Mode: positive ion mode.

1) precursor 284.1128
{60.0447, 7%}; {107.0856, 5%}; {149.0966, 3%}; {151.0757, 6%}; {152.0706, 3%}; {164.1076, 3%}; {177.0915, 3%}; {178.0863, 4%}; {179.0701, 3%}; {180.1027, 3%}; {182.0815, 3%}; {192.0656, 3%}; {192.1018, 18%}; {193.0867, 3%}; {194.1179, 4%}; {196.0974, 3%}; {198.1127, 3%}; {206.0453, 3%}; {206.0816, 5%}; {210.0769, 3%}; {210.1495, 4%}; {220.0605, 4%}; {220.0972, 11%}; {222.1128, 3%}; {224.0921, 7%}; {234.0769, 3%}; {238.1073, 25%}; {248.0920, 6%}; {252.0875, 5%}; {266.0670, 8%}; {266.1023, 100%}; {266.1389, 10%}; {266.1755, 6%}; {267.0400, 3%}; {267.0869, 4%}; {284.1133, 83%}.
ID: C13H18NO6+; most likely C13H17NO6 as [M+H]+. No structure assigned. Eluted at 502 s.
Fragment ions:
60.0447 C2H6NO+
107.0856 C8H11+
151.0757 C9H11O2+
178.0863 C10H12NO2+
192.1018 C11H14NO2+ (C2H4O4 lost)
206.0816 C11H12NO3+ (C2H6O3 lost)
220.0972 C12H14NO3+ (CH2O2 + H2O lost)
224.0921 C11H14NO4+ (C2H4O2 lost)
238.1073 C12H16NO4+ (CH2O2 lost)
248.0920 C13H14NO4+ (2 H2O lost)
252.0875 C12H14NO5+ (CH4O lost)
266.1023 C13H16NO5+ (H2O lost)
284.1133 C13H18NO6+ precursor

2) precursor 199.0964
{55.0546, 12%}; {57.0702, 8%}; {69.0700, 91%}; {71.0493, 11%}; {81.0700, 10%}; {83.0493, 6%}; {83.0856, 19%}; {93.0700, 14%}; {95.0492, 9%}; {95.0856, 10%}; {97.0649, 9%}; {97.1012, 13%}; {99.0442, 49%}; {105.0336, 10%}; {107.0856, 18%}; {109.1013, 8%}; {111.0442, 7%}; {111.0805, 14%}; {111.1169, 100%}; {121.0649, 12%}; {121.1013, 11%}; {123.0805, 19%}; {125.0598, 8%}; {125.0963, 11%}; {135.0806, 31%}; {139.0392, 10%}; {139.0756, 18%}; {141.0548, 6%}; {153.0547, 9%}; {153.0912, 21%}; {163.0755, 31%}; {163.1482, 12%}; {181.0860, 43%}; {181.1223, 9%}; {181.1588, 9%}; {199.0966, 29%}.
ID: Ion formula C10H15O4+; adduct and structure open. Eluted at 501 s.
Fragment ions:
55.0546 C4H7+
57.0702 C4H9+
69.0700 C5H9+
71.0493 C4H7O+
81.0700 C6H9+
83.0493 C5H7O+
83.0856 C6H11+
93.0700 C7H9+
95.0492 C6H7O+
95.0856 C7H11+
97.0649 C6H9O+
97.1012 C7H13+
99.0442 C5H7O2+
105.0336 C7H5O+ (C3H10O3 lost)
107.0856 C8H11+ (C2H4O4 lost)
109.1013 C8H13+ (C2H2O4 lost)
111.0442 C6H7O2+ (C4H8O2 lost)
111.0805 C7H11O+ (C3H4O3 lost)
111.1169 C8H15+ (C2O4 lost)
121.0649 C8H9O+ (C2H6O3 lost)
121.1013 C9H13+ (CH2O4 lost)
123.0805 C8H11O+ (C2H4O3 lost)
125.0598 C7H9O2+ (C3H6O2 lost)
125.0963 C8H13O+ (C2H2O3 lost)
135.0806 C9H11O+ (CH2O2 + H2O lost)
139.0392 C7H7O3+ (C3H8O lost)
139.0756 C8H11O2+ (C2H4O2 lost)
141.0548 C7H9O3+ (C3H6O lost)
153.0547 C8H9O3+ (C2H6O lost)
153.0912 C9H13O2+ (CH2O2 lost)
163.0755 C10H11O2+ (2 H2O lost)
181.0860 C10H13O3+ (H2O lost)
199.0966 C10H15O4+ precursor

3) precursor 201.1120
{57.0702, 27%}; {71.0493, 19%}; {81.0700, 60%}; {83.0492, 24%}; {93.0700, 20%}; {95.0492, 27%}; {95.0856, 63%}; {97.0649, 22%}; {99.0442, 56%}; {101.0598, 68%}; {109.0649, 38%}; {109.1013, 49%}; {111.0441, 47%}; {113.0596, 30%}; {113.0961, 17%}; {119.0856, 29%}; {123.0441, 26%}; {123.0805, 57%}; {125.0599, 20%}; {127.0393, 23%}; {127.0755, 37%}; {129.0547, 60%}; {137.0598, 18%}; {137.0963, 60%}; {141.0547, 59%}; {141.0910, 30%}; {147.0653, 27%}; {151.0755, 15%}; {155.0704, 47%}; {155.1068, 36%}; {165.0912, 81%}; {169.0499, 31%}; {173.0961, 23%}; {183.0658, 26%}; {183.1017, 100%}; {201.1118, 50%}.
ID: Unassigned. Eluted at 509 s.

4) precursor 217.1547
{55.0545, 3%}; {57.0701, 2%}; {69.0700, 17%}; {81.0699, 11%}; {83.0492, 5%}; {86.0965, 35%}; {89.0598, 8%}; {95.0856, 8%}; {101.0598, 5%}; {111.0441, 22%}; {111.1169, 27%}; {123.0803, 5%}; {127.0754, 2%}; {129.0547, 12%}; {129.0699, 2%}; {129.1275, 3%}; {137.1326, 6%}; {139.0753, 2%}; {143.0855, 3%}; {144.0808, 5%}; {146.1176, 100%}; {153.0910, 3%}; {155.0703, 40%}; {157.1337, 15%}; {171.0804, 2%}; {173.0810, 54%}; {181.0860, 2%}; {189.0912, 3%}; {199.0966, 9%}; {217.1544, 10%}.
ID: C10H21N2O3+; most likely C10H20N2O3 as [M+H]+. No structure assigned. Likely class: Carboxylic acids and derivatives. Eluted at 502 s.
Fragment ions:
69.0700 C5H9+
81.0699 C6H9+
83.0492 C5H7O+
86.0965 C5H12N+
89.0598 C4H9O2+
95.0856 C7H11+
101.0598 C5H9O2+
111.0441 C6H7O2+
111.1169 C8H15+
123.0803 C8H11O+ (C2H10N2O2 lost)
129.0547 C6H9O3+ (C4H12N2 lost)
146.1176 C7H16NO2+ (C3H5NO lost)
157.1337 C8H17N2O+ (C2H4O2 lost)
217.1544 C10H21N2O3+ precursor

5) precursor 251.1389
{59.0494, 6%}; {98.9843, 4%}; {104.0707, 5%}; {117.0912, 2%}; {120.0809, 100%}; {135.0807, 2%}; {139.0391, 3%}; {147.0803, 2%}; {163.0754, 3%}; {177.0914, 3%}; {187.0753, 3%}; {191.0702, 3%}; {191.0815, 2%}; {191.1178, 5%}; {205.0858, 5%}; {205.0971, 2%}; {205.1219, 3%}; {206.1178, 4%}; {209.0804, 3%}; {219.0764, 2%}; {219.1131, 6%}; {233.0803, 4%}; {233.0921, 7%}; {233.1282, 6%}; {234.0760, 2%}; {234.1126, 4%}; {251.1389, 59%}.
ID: C13H19N2O3+; most likely C13H18N2O3 as [M+H]+. No structure assigned. Likely class: Carboxylic acids and derivatives. Eluted at 501 s.
Fragment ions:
59.0494 C3H7O+
104.0707 C4H10NO2+
120.0809 C8H10N+
191.1178 C11H15N2O+ (C2H4O2 lost)
205.0858 C12H13O3+ (CH6N2 lost)
219.1131 C12H15N2O2+ (CH4O lost)
233.1282 C13H17N2O2+ (H2O lost)
251.1389 C13H19N2O3+ precursor
Possible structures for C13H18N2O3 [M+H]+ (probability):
COC(=O)C(C)NC(=O)C(N)Cc1ccccc1: 0.13
other: 0.87

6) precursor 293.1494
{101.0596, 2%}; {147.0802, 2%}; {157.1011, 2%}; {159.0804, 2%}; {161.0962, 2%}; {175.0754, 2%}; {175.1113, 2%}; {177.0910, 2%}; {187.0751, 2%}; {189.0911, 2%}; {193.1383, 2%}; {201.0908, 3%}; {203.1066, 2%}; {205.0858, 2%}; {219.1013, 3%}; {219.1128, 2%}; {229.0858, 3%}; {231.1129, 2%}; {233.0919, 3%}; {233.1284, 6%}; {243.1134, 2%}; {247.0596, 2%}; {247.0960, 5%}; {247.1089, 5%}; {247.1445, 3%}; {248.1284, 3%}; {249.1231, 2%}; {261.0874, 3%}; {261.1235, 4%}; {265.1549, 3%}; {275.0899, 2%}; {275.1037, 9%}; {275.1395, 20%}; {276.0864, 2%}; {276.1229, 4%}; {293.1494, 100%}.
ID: Ion formula C15H21N2O4+; adduct and structure open. Eluted at 500 s.
Fragment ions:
101.0596 C5H9O2+
147.0802 C10H11O+
157.1011 C12H13+
159.0804 C11H11O+
161.0962 C11H13O+
175.0754 C11H11O2+
175.1113 C12H15O+
177.0910 C11H13O2+
187.0751 C12H11O2+
189.0911 C12H13O2+
201.0908 C13H13O2+ (C2H8N2O2 lost)
203.1066 C13H15O2+ (C2H6N2O2 lost)
205.0858 C12H13O3+ (C3H8N2O lost)
219.1013 C13H15O3+ (C2H6N2O lost)
219.1128 C12H15N2O2+ (C3H6O2 lost)
229.0858 C14H13O3+ (CH8N2O lost)
231.1129 C13H15N2O2+ (C2H6O2 lost)
233.0919 C12H13N2O3+ (C3H8O lost)
233.1284 C13H17N2O2+ (C2H4O2 lost)
243.1134 C14H15N2O2+ (CH6O2 lost)
247.0960 C14H15O4+ (CH6N2 lost)
247.1445 C14H19N2O2+ (CH2O2 lost)
248.1284 C14H18NO3+ (CH3NO lost)
249.1231 C13H17N2O3+ (C2H4O lost)
261.1235 C14H17N2O3+ (CH4O lost)
265.1549 C14H21N2O3+ (CO lost)
275.1395 C15H19N2O3+ (H2O lost)
276.1229 C15H18NO4+ (NH3 lost)
293.1494 C15H21N2O4+ precursor

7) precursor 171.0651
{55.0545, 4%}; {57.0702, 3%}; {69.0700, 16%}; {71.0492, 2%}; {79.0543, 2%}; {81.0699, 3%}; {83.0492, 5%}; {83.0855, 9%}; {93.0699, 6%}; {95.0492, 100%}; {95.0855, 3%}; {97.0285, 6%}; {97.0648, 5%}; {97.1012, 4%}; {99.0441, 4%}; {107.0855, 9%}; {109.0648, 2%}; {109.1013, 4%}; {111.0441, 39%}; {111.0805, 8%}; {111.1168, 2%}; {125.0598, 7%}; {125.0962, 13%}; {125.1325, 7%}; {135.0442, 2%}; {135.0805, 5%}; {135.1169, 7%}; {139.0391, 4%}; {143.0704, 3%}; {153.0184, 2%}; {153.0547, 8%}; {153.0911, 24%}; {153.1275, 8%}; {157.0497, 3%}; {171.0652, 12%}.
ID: C8H11O4+; most likely C8H10O4 as [M+H]+. No structure assigned. Eluted at 507 s.
Fragment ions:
69.0700 C5H9+
83.0492 C5H7O+ (C3H4O3 lost)
83.0855 C6H11+ (C2O4 lost)
93.0699 C7H9+ (CH2O4 lost)
95.0492 C6H7O+ (C2H4O3 lost)
97.0285 C5H5O2+ (C3H6O2 lost)
97.0648 C6H9O+ (C2H2O3 lost)
99.0441 C5H7O2+ (C3H4O2 lost)
111.0441 C6H7O2+ (C2H4O2 lost)
125.0598 C7H9O2+ (CH2O2 lost)
139.0391 C7H7O3+ (CH4O lost)
153.0547 C8H9O3+ (H2O lost)
171.0652 C8H11O4+ precursor

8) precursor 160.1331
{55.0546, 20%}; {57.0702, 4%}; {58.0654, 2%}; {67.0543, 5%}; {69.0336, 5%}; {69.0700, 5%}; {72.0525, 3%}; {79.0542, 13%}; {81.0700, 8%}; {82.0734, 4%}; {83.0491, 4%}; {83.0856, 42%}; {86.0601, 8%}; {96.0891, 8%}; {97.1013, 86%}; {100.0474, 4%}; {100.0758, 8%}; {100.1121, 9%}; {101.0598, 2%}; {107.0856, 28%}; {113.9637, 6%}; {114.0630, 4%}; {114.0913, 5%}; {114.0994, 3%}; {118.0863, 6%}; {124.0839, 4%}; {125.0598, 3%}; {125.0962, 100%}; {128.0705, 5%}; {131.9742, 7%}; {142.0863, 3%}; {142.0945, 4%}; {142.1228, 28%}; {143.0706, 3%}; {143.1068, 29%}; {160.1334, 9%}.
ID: Ion formula C8H18NO2+; adduct and structure open. Eluted at 509 s.
Fragment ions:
55.0546 C4H7+
67.0543 C5H7+ (C3H11NO2 lost)
69.0336 C4H5O+ (C4H13NO lost)
69.0700 C5H9+ (C3H9NO2 lost)
79.0542 C6H7+ (C2H11NO2 lost)
81.0700 C6H9+ (C2H9NO2 lost)
83.0856 C6H11+ (C2H7NO2 lost)
86.0601 C4H8NO+ (C4H10O lost)
97.1013 C7H13+ (CH5NO2 lost)
100.0758 C5H10NO+ (C3H8O lost)
100.1121 C6H14N+ (C2H4O2 lost)
107.0856 C8H11+ (2 H2O + NH3 lost)
114.0913 C6H12NO+ (C2H6O lost)
118.0863 C5H12NO2+ (C3H6 lost)
125.0962 C8H13O+ (H2O + NH3 lost)
142.1228 C8H16NO+ (H2O lost)
143.1068 C8H15O2+ (NH3 lost)
160.1334 C8H18NO2+ precursor

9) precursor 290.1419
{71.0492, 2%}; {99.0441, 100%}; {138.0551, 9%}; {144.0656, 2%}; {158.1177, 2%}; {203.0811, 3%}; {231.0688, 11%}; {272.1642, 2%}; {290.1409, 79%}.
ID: Ion formula C13H24NO4S+; adduct and structure open. Eluted at 503 s.
Fragment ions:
99.0441 C5H7O2+
138.0551 C7H8NO2+
231.0688 C10H15O4S+ (C3H9N lost)
290.1409 C13H24NO4S+ precursor

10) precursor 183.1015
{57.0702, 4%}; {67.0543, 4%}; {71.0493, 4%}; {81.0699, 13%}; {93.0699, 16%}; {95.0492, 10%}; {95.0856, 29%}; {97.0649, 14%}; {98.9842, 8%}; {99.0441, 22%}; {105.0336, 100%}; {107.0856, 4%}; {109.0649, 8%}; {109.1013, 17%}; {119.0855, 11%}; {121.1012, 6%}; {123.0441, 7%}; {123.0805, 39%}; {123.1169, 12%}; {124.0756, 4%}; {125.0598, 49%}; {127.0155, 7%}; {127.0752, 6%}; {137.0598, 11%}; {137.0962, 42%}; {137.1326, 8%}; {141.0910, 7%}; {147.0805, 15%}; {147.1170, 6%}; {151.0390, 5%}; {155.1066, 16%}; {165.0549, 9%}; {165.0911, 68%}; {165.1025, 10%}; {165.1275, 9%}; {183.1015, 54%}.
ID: Ion formula C10H15O3+; adduct and structure open. Eluted at 513 s.
Fragment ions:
67.0543 C5H7+
71.0493 C4H7O+
81.0699 C6H9+
93.0699 C7H9+ (C3H6O3 lost)
95.0492 C6H7O+ (C4H8O2 lost)
95.0856 C7H11+ (C3H4O3 lost)
97.0649 C6H9O+ (C4H6O2 lost)
99.0441 C5H7O2+ (C5H8O lost)
105.0336 C7H5O+ (C3H10O2 lost)
107.0856 C8H11+ (C2H4O3 lost)
109.0649 C7H9O+ (C3H6O2 lost)
109.1013 C8H13+ (C2H2O3 lost)
119.0855 C9H11+ (CH2O2 + H2O lost)
121.1012 C9H13+ (CH2O3 lost)
123.0441 C7H7O2+ (C3H8O lost)
123.0805 C8H11O+ (C2H4O2 lost)
125.0598 C7H9O2+ (C3H6O lost)
127.0752 C7H11O2+ (C3H4O lost)
137.0598 C8H9O2+ (C2H6O lost)
137.0962 C9H13O+ (CH2O2 lost)
141.0910 C8H13O2+ (C2H2O lost)
147.0805 C10H11O+ (2 H2O lost)
155.1066 C9H15O2+ (CO lost)
165.0911 C10H13O2+ (H2O lost)
183.1015 C10H15O3+ precursor

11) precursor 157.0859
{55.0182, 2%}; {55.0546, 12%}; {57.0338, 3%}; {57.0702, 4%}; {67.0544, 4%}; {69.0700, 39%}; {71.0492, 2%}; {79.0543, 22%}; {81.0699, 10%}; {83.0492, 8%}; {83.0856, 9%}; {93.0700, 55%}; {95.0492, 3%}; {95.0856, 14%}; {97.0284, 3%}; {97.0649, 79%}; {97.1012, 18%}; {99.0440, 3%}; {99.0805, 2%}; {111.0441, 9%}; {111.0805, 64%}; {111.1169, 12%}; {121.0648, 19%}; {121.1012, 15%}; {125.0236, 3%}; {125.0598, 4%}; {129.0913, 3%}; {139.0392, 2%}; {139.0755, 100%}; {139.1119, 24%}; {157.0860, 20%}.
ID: Ion formula C8H13O3+; adduct and structure open. Eluted at 503 s.
Fragment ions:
55.0546 C4H7+
67.0544 C5H7+ (C3H6O3 lost)
69.0700 C5H9+ (C3H4O3 lost)
79.0543 C6H7+ (C2H6O3 lost)
81.0699 C6H9+ (C2H4O3 lost)
83.0492 C5H7O+ (C3H6O2 lost)
83.0856 C6H11+ (C2H2O3 lost)
93.0700 C7H9+ (CH2O2 + H2O lost)
95.0856 C7H11+ (CH2O3 lost)
97.0649 C6H9O+ (C2H4O2 lost)
111.0441 C6H7O2+ (C2H6O lost)
111.0805 C7H11O+ (CH2O2 lost)
121.0648 C8H9O+ (2 H2O lost)
125.0598 C7H9O2+ (CH4O lost)
139.0755 C8H11O2+ (H2O lost)
157.0860 C8H13O3+ precursor

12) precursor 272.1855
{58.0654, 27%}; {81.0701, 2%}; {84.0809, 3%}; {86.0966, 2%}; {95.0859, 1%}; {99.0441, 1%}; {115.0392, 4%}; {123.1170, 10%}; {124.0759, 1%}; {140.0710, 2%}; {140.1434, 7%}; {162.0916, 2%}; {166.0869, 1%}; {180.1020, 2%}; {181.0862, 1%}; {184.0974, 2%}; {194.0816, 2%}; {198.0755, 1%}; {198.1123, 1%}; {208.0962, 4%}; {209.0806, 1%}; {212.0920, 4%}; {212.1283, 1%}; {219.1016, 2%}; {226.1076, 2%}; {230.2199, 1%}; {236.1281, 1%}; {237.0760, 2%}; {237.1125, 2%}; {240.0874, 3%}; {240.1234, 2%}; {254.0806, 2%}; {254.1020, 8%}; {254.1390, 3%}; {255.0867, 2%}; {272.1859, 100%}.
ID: C14H26NO4+; most likely C14H25NO4 as [M+H]+. No structure assigned. Likely class: Fatty Acyls. Eluted at 501 s.
Fragment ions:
58.0654 C3H8N+
81.0701 C6H9+
84.0809 C5H10N+
86.0966 C5H12N+
95.0859 C7H11+
99.0441 C5H7O2+
115.0392 C5H7O3+
123.1170 C9H15+
124.0759 C7H10NO+
140.0710 C7H10NO2+
140.1434 C9H18N+
184.0974 C9H14NO3+ (C5H12O lost)
198.1123 C10H16NO3+ (C4H10O lost)
212.1283 C11H18NO3+ (C3H8O lost)
272.1859 C14H26NO4+ precursor
Possible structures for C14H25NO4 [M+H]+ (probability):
CC1(C)CC(OC(=O)CCCC(=O)O)CC(C)(C)N1: 0.18
COC(=O)CCC(=O)OC1CC(C)(C)NC(C)(C)C1: 0.07
other: 0.75

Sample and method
Source given for the study: environmental samples
Run details: method: laboratory 24; material: algae extract 5% in marine DOM; extract: PPL solid-phase extraction
Title: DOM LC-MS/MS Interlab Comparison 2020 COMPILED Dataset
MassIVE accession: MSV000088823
